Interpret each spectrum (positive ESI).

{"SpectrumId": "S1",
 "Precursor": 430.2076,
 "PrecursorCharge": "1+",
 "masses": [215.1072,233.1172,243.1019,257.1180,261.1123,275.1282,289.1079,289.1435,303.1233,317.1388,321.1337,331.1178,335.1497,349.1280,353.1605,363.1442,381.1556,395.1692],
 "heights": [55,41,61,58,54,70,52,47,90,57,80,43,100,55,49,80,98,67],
 "assignment": ["C14H15O2+","C14H17O3+","","","","","","C17H21O4+","C17H19O5+","C18H21O5+","C17H21O6+","C18H19O6+ (C2H13NO3 lost)","C18H23O6+ (C2H9NO3 lost)","C18H21O7+ (C2H11NO2 lost)","C18H25O7+ (C2H7NO2 lost)","C19H23O7+ (CH9NO2 lost)","C19H25O8+ (CH7NO lost)",""]}
Likely formula C20H28O9 ([M+NH4]+, ion C20H32NO9+). Confidence 0.97. Observed at 446 s.

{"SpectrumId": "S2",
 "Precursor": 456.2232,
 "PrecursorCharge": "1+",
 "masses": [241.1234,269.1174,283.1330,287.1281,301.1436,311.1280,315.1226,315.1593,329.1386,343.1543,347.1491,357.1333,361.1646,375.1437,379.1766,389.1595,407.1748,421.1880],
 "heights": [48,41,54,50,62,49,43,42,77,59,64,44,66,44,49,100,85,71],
 "assignment": ["C16H17O2+","","","","","C19H19O4+","","C19H23O4+","C19H21O5+","C20H23O5+","C19H23O6+","C20H21O6+ (C2H13NO3 lost)","C20H25O6+ (C2H9NO3 lost)","C20H23O7+ (C2H11NO2 lost)","C20H27O7+ (C2H7NO2 lost)","C21H25O7+ (CH9NO2 lost)","","C22H29O8+ (H2O + NH3 lost)"]}
Likely formula C22H30O9 ([M+NH4]+, ion C22H34NO9+). Confidence 0.97. Observed at 457 s.

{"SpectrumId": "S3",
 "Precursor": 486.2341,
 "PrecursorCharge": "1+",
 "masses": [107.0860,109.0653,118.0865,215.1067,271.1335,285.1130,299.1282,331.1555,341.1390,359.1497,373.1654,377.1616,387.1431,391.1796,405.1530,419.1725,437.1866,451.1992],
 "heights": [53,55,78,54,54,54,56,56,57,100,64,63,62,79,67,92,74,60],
 "assignment": ["C8H11+","C7H9O+","","C14H15O2+","","","","","C20H21O5+","C20H23O6+","C21H25O6+","C20H25O7+","","","","C22H27O8+ (CH9NO2 lost)","",""]}
Ion formula C23H36NO10+; adduct and structure open. Confidence 0.99. Observed at 461 s.

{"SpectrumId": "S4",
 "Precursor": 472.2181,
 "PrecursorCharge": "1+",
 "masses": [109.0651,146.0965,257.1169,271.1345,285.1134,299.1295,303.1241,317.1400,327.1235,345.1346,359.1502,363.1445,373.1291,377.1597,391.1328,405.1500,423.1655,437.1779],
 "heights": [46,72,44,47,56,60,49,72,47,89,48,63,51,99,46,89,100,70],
 "assignment": ["C7H9O+","","","","","","","","C19H19O5+","C19H21O6+","C20H23O6+","C19H23O7+","C20H21O7+ (C2H13NO3 lost)","C20H25O7+ (C2H9NO3 lost)","","","C21H27O9+ (CH7NO lost)",""]}
Ion formula C22H34NO10+; adduct and structure open. Confidence 0.99. Observed at 450 s.

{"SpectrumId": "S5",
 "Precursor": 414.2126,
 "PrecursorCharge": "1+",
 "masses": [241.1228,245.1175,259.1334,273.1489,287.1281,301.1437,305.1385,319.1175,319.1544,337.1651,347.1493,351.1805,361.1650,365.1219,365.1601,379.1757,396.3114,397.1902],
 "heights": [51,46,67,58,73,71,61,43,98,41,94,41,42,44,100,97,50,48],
 "assignment": ["","","","C17H21O3+","C17H19O4+","C18H21O4+","C17H21O5+","C17H19O6+ (C3H13NO2 lost)","C18H23O5+ (C2H9NO3 lost)","C18H25O6+ (C2H7NO2 lost)","C19H23O6+ (CH9NO2 lost)","C19H27O6+ (CH5NO2 lost)","C20H25O6+ (2 H2O + NH3 lost)","","C19H25O7+ (CH7NO lost)","C20H27O7+ (H2O + NH3 lost)","",""]}
Likely formula C20H28O8 ([M+NH4]+, ion C20H32NO8+). Confidence 0.98. Observed at 445 s.

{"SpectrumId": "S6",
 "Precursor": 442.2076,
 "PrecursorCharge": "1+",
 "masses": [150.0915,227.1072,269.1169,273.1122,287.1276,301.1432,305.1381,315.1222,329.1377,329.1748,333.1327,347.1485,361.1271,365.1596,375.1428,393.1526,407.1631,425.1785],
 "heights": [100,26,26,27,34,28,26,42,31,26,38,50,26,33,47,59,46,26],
 "assignment": ["C9H12NO+","C15H15O2+","","","","C18H21O4+","","","","C20H25O4+","","","","C19H25O7+ (C2H7NO2 lost)","","","",""]}
Ion formula C21H32NO9+; adduct and structure open. Confidence 1.00. Observed at 460 s.

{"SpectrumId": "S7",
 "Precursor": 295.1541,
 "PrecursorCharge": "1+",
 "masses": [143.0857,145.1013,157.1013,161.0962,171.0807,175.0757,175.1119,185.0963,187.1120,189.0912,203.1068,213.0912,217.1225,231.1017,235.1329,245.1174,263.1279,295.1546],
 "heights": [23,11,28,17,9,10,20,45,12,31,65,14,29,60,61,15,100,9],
 "assignment": ["C11H11+","","C12H13+","C11H13O+","","C11H11O2+","C12H15O+","C13H13O+","C13H15O+","C12H13O2+","C13H15O2+ (C3H8O3 lost)","C14H13O2+ (C2H10O3 lost)","C14H17O2+ (C2H6O3 lost)","C14H15O3+ (C2H8O2 lost)","C14H19O3+ (C2H4O2 lost)","C15H17O3+ (CH6O2 lost)","C15H19O4+ (CH4O lost)","C16H23O5+ (precursor)"]}
Likely formula C16H22O5 ([M+H]+, ion C16H23O5+). Confidence 0.93. Observed at 460 s.

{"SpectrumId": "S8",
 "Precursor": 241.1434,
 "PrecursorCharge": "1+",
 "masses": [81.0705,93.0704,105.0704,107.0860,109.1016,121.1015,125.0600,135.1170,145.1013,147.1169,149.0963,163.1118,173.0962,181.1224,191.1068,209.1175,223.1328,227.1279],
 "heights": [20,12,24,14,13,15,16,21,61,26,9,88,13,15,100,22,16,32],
 "assignment": ["C6H9+","C7H9+","C8H9+","C8H11+","C8H13+","C9H13+","C7H9O2+","C10H15+","","C11H15+ (C2H6O4 lost)","C10H13O+ (C3H8O3 lost)","C11H15O+ (C2H6O3 lost)","C12H13O+ (CH8O3 lost)","C11H17O2+ (C2H4O2 lost)","C12H15O2+ (CH6O2 lost)","C12H17O3+ (CH4O lost)","C13H19O3+ (H2O lost)","C12H19O4+ (CH2 lost)"]}
Likely formula C13H20O4 ([M+H]+, ion C13H21O4+). Confidence 0.83. Observed at 455 s.
Candidates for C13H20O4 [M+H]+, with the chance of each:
  0.18 methyl 7-(3-hydroxy-5-oxocyclopenten-1-yl)heptanoate, COC(=O)CCCCCCC1=CC(O)CC1=O
  0.03 methyl 7-(3-oxo-6-oxabicyclo[3.1.0]hexan-2-yl)heptanoate, COC(=O)CCCCCCC1C(=O)CC2OC21
  0.79 not listed

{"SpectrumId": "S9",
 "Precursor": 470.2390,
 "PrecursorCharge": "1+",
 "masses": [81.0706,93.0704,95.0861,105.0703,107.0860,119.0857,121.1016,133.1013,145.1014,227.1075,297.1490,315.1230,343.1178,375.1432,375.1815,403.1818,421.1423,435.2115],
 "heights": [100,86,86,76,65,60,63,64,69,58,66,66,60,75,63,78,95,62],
 "assignment": ["C6H9+","C7H9+","C7H11+","C8H9+","C8H11+","C9H11+","C9H13+","C10H13+","","C15H15O2+","","","","","C21H27O6+ (C2H9NO3 lost)","","",""]}
Ion formula C23H36NO9+; adduct and structure open. Confidence 0.99. Observed at 447 s.

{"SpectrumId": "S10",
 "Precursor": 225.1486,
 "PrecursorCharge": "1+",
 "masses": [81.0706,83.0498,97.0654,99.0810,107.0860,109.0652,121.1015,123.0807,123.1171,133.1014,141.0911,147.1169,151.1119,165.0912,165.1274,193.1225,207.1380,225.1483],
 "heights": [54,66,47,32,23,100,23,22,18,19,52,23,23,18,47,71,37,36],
 "assignment": ["C6H9+","C5H7O+","C6H9O+","C6H11O+","C8H11+","C7H9O+","C9H13+","C8H11O+","C9H15+","C10H13+ (C3H8O3 lost)","C8H13O2+ (C5H8O lost)","C11H15+ (C2H6O3 lost)","C10H15O+ (C3H6O2 lost)","C10H13O2+ (C3H8O lost)","C11H17O+ (C2H4O2 lost)","C12H17O2+ (CH4O lost)","C13H19O2+ (H2O lost)","C13H21O3+ (precursor)"]}
Likely formula C13H20O3 ([M+H]+, ion C13H21O3+). Confidence 0.95. Observed at 445 s.

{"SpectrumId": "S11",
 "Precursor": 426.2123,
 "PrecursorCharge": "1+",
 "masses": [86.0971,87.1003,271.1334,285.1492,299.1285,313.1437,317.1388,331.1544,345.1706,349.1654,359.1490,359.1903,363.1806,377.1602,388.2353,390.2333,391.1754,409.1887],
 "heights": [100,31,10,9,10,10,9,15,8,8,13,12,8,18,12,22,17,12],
 "assignment": ["","","","C18H21O3+","C18H19O4+","C19H21O4+","C18H21O5+","C19H23O5+ (C2H9NO3 lost)","C20H25O5+ (CH7NO3 lost)","C19H25O6+ (C2H7NO2 lost)","C20H23O6+ (CH9NO2 lost)","","C20H27O6+ (CH5NO2 lost)","C20H25O7+ (CH7NO lost)","","","C21H27O7+ (H2O + NH3 lost)",""]}
Ion formula C21H32NO8+; adduct and structure open. Confidence 0.91. Observed at 458 s.

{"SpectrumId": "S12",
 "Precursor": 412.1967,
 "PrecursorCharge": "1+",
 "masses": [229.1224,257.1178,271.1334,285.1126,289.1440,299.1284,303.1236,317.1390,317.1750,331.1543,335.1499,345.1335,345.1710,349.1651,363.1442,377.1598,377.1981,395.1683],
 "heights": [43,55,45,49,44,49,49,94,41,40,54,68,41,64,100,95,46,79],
 "assignment": ["C15H17O2+","","C17H19O3+","C17H17O4+","C17H21O4+","C18H19O4+","C17H19O5+","C18H21O5+ (C2H9NO3 lost)","C19H25O4+ (CH5NO4 lost)","C19H23O5+ (CH7NO3 lost)","C18H23O6+ (C2H7NO2 lost)","C19H21O6+ (CH9NO2 lost)","","C19H25O6+ (CH5NO2 lost)","C19H23O7+ (CH7NO lost)","C20H25O7+ (H2O + NH3 lost)","",""]}
Likely formula C20H26O8 ([M+NH4]+, ion C20H30NO8+). Confidence 0.99. Observed at 445 s.

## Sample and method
Source given for the study: environmental samples
Instrument: Q Exactive
Preparation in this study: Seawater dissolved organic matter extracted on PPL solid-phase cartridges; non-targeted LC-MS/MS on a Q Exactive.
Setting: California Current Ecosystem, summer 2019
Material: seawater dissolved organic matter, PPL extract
Extract: PPL solid-phase extraction
Data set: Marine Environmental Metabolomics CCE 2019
